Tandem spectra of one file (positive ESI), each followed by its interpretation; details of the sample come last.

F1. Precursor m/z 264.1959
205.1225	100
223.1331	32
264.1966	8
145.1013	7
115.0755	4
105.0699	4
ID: Composition C16H26NO2+; not identified further. Confidence 0.96. Elutes at 541 s.
Peaks: m/z 105.0699 C8H9+ | m/z 115.0755 C6H11O2+ | m/z 145.1013 C11H13+ | m/z 205.1225 C13H17O2+ (C3H9N lost) | m/z 264.1966 C16H26NO2+ precursor

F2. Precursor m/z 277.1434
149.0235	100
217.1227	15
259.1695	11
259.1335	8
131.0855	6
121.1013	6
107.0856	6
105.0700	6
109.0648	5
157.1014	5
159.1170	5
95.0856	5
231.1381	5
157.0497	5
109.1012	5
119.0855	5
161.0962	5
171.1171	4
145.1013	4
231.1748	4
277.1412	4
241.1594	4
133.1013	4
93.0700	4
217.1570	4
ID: Composition C16H21O4+; not identified further. Confidence 0.99. Elutes at 560 s.
Peaks: m/z 93.0700 C7H9+ | m/z 95.0856 C7H11+ | m/z 105.0700 C8H9+ | m/z 107.0856 C8H11+ | m/z 109.0648 C7H9O+ | m/z 109.1012 C8H13+ | m/z 119.0855 C9H11+ | m/z 121.1013 C9H13+ | m/z 131.0855 C10H11+ | m/z 133.1013 C10H13+ | m/z 145.1013 C11H13+ | m/z 149.0235 C8H5O3+ | m/z 157.0497 C7H9O4+ | m/z 157.1014 C12H13+ | m/z 159.1170 C12H15+ | m/z 161.0962 C11H13O+ | m/z 171.1171 C13H15+ | m/z 217.1227 C14H17O2+ (C2H4O2 lost) | m/z 231.1381 C15H19O2+ (CH2O2 lost) | m/z 259.1335 C16H19O3+ (H2O lost) | m/z 277.1412 C16H21O4+ precursor

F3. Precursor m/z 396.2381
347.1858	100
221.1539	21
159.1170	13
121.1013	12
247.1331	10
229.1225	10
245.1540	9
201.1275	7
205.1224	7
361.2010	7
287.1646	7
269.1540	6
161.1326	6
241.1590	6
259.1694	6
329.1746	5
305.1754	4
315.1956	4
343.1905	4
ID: Ion C21H34NO6+, likely [M+NH4]+ of C21H30O6; structure open. Confidence 0.99. Elutes at 526 s.
Peaks: m/z 121.1013 C9H13+ | m/z 159.1170 C12H15+ | m/z 161.1326 C12H17+ | m/z 201.1275 C14H17O+ | m/z 205.1224 C13H17O2+ | m/z 221.1539 C14H21O2+ | m/z 245.1540 C16H21O2+ | m/z 247.1331 C15H19O3+ | m/z 259.1694 C17H23O2+ | m/z 269.1540 C18H21O2+ | m/z 287.1646 C18H23O3+ | m/z 305.1754 C18H25O4+ (C3H9NO2 lost) | m/z 315.1956 C20H27O3+ (CH7NO3 lost) | m/z 329.1746 C20H25O4+ (CH9NO2 lost) | m/z 343.1905 C21H27O4+ (2 H2O + NH3 lost) | m/z 347.1858 C20H27O5+ (CH7NO lost) | m/z 361.2010 C21H29O5+ (H2O + NH3 lost)

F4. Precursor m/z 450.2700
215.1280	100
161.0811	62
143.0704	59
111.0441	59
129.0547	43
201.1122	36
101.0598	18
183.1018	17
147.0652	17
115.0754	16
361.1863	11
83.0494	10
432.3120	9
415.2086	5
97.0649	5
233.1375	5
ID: Ion C21H40NO9+, likely [M+NH4]+ of C21H36O9; structure open. Confidence 0.97. Elutes at 532 s.
Peaks: m/z 83.0494 C5H7O+ | m/z 97.0649 C6H9O+ | m/z 101.0598 C5H9O2+ | m/z 111.0441 C6H7O2+ | m/z 115.0754 C6H11O2+ | m/z 129.0547 C6H9O3+ | m/z 143.0704 C7H11O3+ | m/z 147.0652 C6H11O4+ | m/z 161.0811 C7H13O4+ | m/z 183.1018 C10H15O3+ | m/z 201.1122 C10H17O4+ | m/z 215.1280 C11H19O4+ | m/z 361.1863 C17H29O8+ (C4H11NO lost)

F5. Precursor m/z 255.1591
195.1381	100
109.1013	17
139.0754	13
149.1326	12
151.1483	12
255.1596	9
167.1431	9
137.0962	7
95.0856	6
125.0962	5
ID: Composition C14H23O4+; not identified further. Confidence 0.99. Elutes at 516 s.
Peaks: m/z 95.0856 C7H11+ | m/z 109.1013 C8H13+ | m/z 125.0962 C8H13O+ | m/z 137.0962 C9H13O+ | m/z 139.0754 C8H11O2+ | m/z 149.1326 C11H17+ | m/z 151.1483 C11H19+ | m/z 167.1431 C11H19O+ (C3H4O3 lost) | m/z 195.1381 C12H19O2+ (C2H4O2 lost) | m/z 255.1596 C14H23O4+ precursor

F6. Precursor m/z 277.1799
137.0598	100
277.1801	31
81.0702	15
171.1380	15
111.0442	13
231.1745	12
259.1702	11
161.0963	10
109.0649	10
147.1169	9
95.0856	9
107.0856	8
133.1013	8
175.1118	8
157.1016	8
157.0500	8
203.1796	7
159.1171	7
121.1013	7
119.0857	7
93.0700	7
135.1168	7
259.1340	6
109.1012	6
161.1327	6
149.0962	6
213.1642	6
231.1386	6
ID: Composition C17H25O3+; not identified further. Confidence 1.00. Elutes at 541 s.
Peaks: m/z 81.0702 C6H9+ | m/z 93.0700 C7H9+ | m/z 95.0856 C7H11+ | m/z 107.0856 C8H11+ | m/z 109.0649 C7H9O+ | m/z 109.1012 C8H13+ | m/z 111.0442 C6H7O2+ | m/z 119.0857 C9H11+ | m/z 121.1013 C9H13+ | m/z 133.1013 C10H13+ | m/z 135.1168 C10H15+ | m/z 137.0598 C8H9O2+ | m/z 147.1169 C11H15+ | m/z 149.0962 C10H13O+ | m/z 157.1016 C12H13+ | m/z 159.1171 C12H15+ | m/z 161.0963 C11H13O+ | m/z 161.1327 C12H17+ | m/z 171.1380 C10H19O2+ | m/z 175.1118 C12H15O+ | m/z 203.1796 C15H23+ (C2H2O3 lost) | m/z 213.1642 C16H21+ (CH2O2 + H2O lost) | m/z 231.1386 C15H19O2+ (C2H6O lost) | m/z 231.1745 C16H23O+ (CH2O2 lost) | m/z 259.1702 C17H23O2+ (H2O lost) | m/z 277.1801 C17H25O3+ precursor

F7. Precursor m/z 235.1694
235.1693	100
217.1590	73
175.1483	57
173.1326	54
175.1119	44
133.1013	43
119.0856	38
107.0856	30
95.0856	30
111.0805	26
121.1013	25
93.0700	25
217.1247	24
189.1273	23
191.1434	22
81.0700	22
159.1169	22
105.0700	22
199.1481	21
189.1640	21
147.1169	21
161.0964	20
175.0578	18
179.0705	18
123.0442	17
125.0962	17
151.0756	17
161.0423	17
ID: Composition C15H23O2+; not identified further. Confidence 1.00. Elutes at 531 s.
Peaks: m/z 81.0700 C6H9+ | m/z 93.0700 C7H9+ | m/z 95.0856 C7H11+ | m/z 105.0700 C8H9+ | m/z 107.0856 C8H11+ | m/z 111.0805 C7H11O+ | m/z 119.0856 C9H11+ | m/z 121.1013 C9H13+ | m/z 123.0442 C7H7O2+ | m/z 125.0962 C8H13O+ | m/z 133.1013 C10H13+ | m/z 147.1169 C11H15+ (C4H8O2 lost) | m/z 151.0756 C9H11O2+ (C6H12 lost) | m/z 159.1169 C12H15+ (C3H8O2 lost) | m/z 161.0964 C11H13O+ (C4H10O lost) | m/z 173.1326 C13H17+ (C2H6O2 lost) | m/z 175.1119 C12H15O+ (C3H8O lost) | m/z 175.1483 C13H19+ (C2H4O2 lost) | m/z 189.1273 C13H17O+ (C2H6O lost) | m/z 189.1640 C14H21+ (CH2O2 lost) | m/z 191.1434 C13H19O+ (C2H4O lost) | m/z 199.1481 C15H19+ (2 H2O lost) | m/z 217.1590 C15H21O+ (H2O lost) | m/z 235.1693 C15H23O2+ precursor

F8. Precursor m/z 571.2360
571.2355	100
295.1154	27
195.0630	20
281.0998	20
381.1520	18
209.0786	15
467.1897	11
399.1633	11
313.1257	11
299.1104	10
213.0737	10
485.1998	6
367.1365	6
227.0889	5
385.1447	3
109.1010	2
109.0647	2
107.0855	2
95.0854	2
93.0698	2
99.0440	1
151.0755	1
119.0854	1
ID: Ion C25H40NaO13+, likely [M+Na]+ of C25H40O13; structure open. Confidence 0.99. Elutes at 525 s.
Structure candidates for C25H40O13 [M+Na]+, most likely first: COC(=O)CC(C)OC(=O)CC(C)OC(=O)CC(C)OC(=O)CC(C)OC(=O)CC(C)OC(=O)CC(C)O (in silico) 8% | CCC(O)C(=O)OC(CC)C(=O)OC(CC)C(=O)OC(CC)C(=O)OC(CC)C(=O)OC(CC)C(=O)OC 5% | other 87%
Peaks: m/z 93.0698 C7H9+ | m/z 95.0854 C7H11+ | m/z 99.0440 C5H7O2+ | m/z 107.0855 C8H11+ | m/z 109.0647 C7H9O+ | m/z 109.1010 C8H13+ | m/z 119.0854 C9H11+ | m/z 151.0755 C9H11O2+ | m/z 195.0630 C8H12NaO4+ | m/z 209.0786 C9H14NaO4+ | m/z 213.0737 C8H14NaO5+ | m/z 227.0889 C9H16NaO5+ | m/z 281.0998 C12H18NaO6+ | m/z 295.1154 C13H20NaO6+ | m/z 299.1104 C12H20NaO7+ | m/z 313.1257 C13H22NaO7+ | m/z 367.1365 C16H24NaO8+ | m/z 381.1520 C17H26NaO8+ | m/z 399.1633 C17H28NaO9+ | m/z 467.1897 C21H32NaO10+ | m/z 485.1998 C21H34NaO11+ (C4H6O2 lost) | m/z 571.2355 C25H40NaO13+ precursor

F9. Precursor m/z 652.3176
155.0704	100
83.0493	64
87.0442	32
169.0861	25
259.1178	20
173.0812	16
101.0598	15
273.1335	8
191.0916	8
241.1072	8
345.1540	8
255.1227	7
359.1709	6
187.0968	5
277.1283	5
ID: Ion C29H50NO15+, likely [M+NH4]+ of C29H46O15; structure open. Confidence 0.99. Elutes at 562 s.
Peaks: m/z 83.0493 C5H7O+ | m/z 87.0442 C4H7O2+ | m/z 101.0598 C5H9O2+ | m/z 155.0704 C8H11O3+ | m/z 169.0861 C9H13O3+ | m/z 173.0812 C8H13O4+ | m/z 187.0968 C9H15O4+ | m/z 191.0916 C8H15O5+ | m/z 241.1072 C12H17O5+ | m/z 255.1227 C13H19O5+ | m/z 259.1178 C12H19O6+ | m/z 273.1335 C13H21O6+ | m/z 277.1283 C12H21O7+ | m/z 345.1540 C16H25O8+ | m/z 359.1709 C17H27O8+

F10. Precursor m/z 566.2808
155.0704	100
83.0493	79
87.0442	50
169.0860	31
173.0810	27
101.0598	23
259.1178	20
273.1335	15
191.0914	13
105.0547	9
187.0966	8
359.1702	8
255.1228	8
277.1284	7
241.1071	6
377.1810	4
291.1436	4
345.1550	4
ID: Ion C25H44NO13+, likely [M+NH4]+ of C25H40O13; structure open. Confidence 1.00. Elutes at 525 s.
Peaks: m/z 83.0493 C5H7O+ | m/z 87.0442 C4H7O2+ | m/z 101.0598 C5H9O2+ | m/z 105.0547 C4H9O3+ | m/z 155.0704 C8H11O3+ | m/z 169.0860 C9H13O3+ | m/z 173.0810 C8H13O4+ | m/z 187.0966 C9H15O4+ | m/z 191.0914 C8H15O5+ | m/z 241.1071 C12H17O5+ | m/z 255.1228 C13H19O5+ | m/z 259.1178 C12H19O6+ | m/z 273.1335 C13H21O6+ | m/z 277.1284 C12H21O7+ | m/z 291.1436 C13H23O7+ | m/z 345.1550 C16H25O8+ | m/z 359.1702 C17H27O8+ | m/z 377.1810 C17H29O9+

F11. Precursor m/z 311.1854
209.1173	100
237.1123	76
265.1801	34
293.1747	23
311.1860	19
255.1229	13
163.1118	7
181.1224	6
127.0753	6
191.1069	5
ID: Composition C17H27O5+; not identified further. Confidence 0.94. Elutes at 520 s.
Peaks: m/z 127.0753 C7H11O2+ | m/z 163.1118 C11H15O+ | m/z 181.1224 C11H17O2+ | m/z 191.1069 C12H15O2+ | m/z 209.1173 C12H17O3+ | m/z 237.1123 C13H17O4+ (C4H10O lost) | m/z 255.1229 C13H19O5+ (C4H8 lost) | m/z 265.1801 C16H25O3+ (CH2O2 lost) | m/z 293.1747 C17H25O4+ (H2O lost) | m/z 311.1860 C17H27O5+ precursor

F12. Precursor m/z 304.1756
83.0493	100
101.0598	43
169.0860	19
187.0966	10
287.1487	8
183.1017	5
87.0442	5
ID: Composition C14H26NO6+; not identified further. Confidence 1.00. Elutes at 549 s.
Peaks: m/z 83.0493 C5H7O+ | m/z 87.0442 C4H7O2+ | m/z 101.0598 C5H9O2+ | m/z 169.0860 C9H13O3+ | m/z 183.1017 C10H15O3+ | m/z 187.0966 C9H15O4+ | m/z 287.1487 C14H23O6+ (NH3 lost)

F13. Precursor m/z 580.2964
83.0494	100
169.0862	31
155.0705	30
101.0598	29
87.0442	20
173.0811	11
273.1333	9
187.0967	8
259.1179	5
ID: Ion C26H46NO13+, likely [M+NH4]+ of C26H42O13; structure open. Confidence 1.00. Elutes at 555 s.
Peaks: m/z 83.0494 C5H7O+ | m/z 87.0442 C4H7O2+ | m/z 101.0598 C5H9O2+ | m/z 155.0705 C8H11O3+ | m/z 169.0862 C9H13O3+ | m/z 173.0811 C8H13O4+ | m/z 187.0967 C9H15O4+ | m/z 259.1179 C12H19O6+ | m/z 273.1333 C13H21O6+

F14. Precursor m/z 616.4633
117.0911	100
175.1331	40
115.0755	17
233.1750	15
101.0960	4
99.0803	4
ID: PPG (10), CC(O)COC(C)COC(C)COC(C)COC(C)COC(C)COC(C)COC(C)COC(C)COC(C)CO or a close isomer (C30H62O11, [M+NH4]+). Confidence 0.95. Elutes at 556 s.
Structure candidates for C30H62O11 [M+NH4]+, most likely first: PPG (10), CC(O)COC(C)COC(C)COC(C)COC(C)COC(C)COC(C)COC(C)COC(C)COC(C)CO 48% | CC(O)COC(C)COC(C)COC(C)COC(C)COCC(C)OCC(C)OCC(C)OCC(C)OCC(C)O 10% | other 42%
Peaks: m/z 99.0803 C6H11O+ | m/z 101.0960 C6H13O+ | m/z 115.0755 C6H11O2+ | m/z 117.0911 C6H13O2+ | m/z 175.1331 C9H19O3+ | m/z 233.1750 C12H25O4+

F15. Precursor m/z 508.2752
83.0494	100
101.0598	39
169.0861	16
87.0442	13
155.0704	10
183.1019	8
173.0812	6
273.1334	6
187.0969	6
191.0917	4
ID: Ion C23H42NO11+, likely [M+NH4]+ of C23H38O11; structure open. Confidence 0.99. Elutes at 553 s.
Peaks: m/z 83.0494 C5H7O+ | m/z 87.0442 C4H7O2+ | m/z 101.0598 C5H9O2+ | m/z 155.0704 C8H11O3+ | m/z 169.0861 C9H13O3+ | m/z 173.0812 C8H13O4+ | m/z 183.1019 C10H15O3+ | m/z 187.0969 C9H15O4+ | m/z 191.0917 C8H15O5+ | m/z 273.1334 C13H21O6+

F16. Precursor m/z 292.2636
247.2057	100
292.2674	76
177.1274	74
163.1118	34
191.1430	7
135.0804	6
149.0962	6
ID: Composition C19H34NO+; not identified further. Confidence 1.00. Elutes at 533 s.
Peaks: m/z 135.0804 C9H11O+ | m/z 149.0962 C10H13O+ | m/z 163.1118 C11H15O+ | m/z 177.1274 C12H17O+ | m/z 191.1430 C13H19O+ | m/z 247.2057 C17H27O+ (C2H7N lost)

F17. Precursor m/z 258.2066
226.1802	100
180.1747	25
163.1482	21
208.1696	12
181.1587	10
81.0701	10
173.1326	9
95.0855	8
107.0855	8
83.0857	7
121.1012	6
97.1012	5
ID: Composition C14H28NO3+; not identified further. Confidence 1.00. Elutes at 551 s.
Peaks: m/z 81.0701 C6H9+ | m/z 83.0857 C6H11+ | m/z 95.0855 C7H11+ | m/z 97.1012 C7H13+ | m/z 107.0855 C8H11+ | m/z 121.1012 C9H13+ | m/z 163.1482 C12H19+ (C2H9NO3 lost) | m/z 173.1326 C13H17+ (CH11NO3 lost) | m/z 180.1747 C12H22N+ (C2H6O3 lost) | m/z 181.1587 C12H21O+ (C2H7NO2 lost) | m/z 208.1696 C13H22NO+ (CH6O2 lost) | m/z 226.1802 C13H24NO2+ (CH4O lost)

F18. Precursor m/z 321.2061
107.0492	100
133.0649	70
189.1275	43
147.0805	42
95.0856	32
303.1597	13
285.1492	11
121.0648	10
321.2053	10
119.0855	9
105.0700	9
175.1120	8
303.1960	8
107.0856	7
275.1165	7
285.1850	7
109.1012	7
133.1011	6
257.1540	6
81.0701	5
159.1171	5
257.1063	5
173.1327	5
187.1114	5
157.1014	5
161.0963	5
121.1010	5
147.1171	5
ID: Composition C19H29O4+; not identified further. Confidence 0.99. Elutes at 523 s.
Peaks: m/z 81.0701 C6H9+ | m/z 95.0856 C7H11+ | m/z 105.0700 C8H9+ | m/z 107.0492 C7H7O+ | m/z 107.0856 C8H11+ | m/z 109.1012 C8H13+ | m/z 119.0855 C9H11+ | m/z 121.0648 C8H9O+ | m/z 121.1010 C9H13+ | m/z 133.0649 C9H9O+ | m/z 133.1011 C10H13+ | m/z 147.0805 C10H11O+ | m/z 147.1171 C11H15+ | m/z 157.1014 C12H13+ | m/z 159.1171 C12H15+ | m/z 161.0963 C11H13O+ | m/z 173.1327 C13H17+ | m/z 175.1120 C12H15O+ | m/z 187.1114 C13H15O+ | m/z 189.1275 C13H17O+ | m/z 257.1540 C17H21O2+ (C2H8O2 lost) | m/z 285.1850 C19H25O2+ (2 H2O lost) | m/z 303.1960 C19H27O3+ (H2O lost) | m/z 321.2053 C19H29O4+ precursor

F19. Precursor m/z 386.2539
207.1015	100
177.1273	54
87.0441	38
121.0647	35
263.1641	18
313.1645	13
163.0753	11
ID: Composition C20H36NO6+; not identified further. Confidence 1.00. Elutes at 536 s.
Peaks: m/z 87.0441 C4H7O2+ | m/z 121.0647 C8H9O+ | m/z 163.0753 C10H11O2+ | m/z 177.1273 C12H17O+ | m/z 207.1015 C12H15O3+ | m/z 313.1645 C16H25O6+ (C4H11N lost)

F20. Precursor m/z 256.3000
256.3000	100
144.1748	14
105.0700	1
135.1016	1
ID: Composition C17H38N+; not identified further. Confidence 0.99. Elutes at 553 s.
Peaks: m/z 144.1748 C9H22N+ | m/z 256.3000 C17H38N+ precursor

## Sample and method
Source given for the study: environmental samples
MS platform: Q Exactive
Preparation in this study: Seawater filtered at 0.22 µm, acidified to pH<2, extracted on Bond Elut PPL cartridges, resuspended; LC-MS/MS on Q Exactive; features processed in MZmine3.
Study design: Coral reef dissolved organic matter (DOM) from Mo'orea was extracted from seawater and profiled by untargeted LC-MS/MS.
Setting: coral reef, Mo'orea
Method: Q Exactive LC-MS/MS, PPL extract
Material: seawater DOM (PPL extract)
Project: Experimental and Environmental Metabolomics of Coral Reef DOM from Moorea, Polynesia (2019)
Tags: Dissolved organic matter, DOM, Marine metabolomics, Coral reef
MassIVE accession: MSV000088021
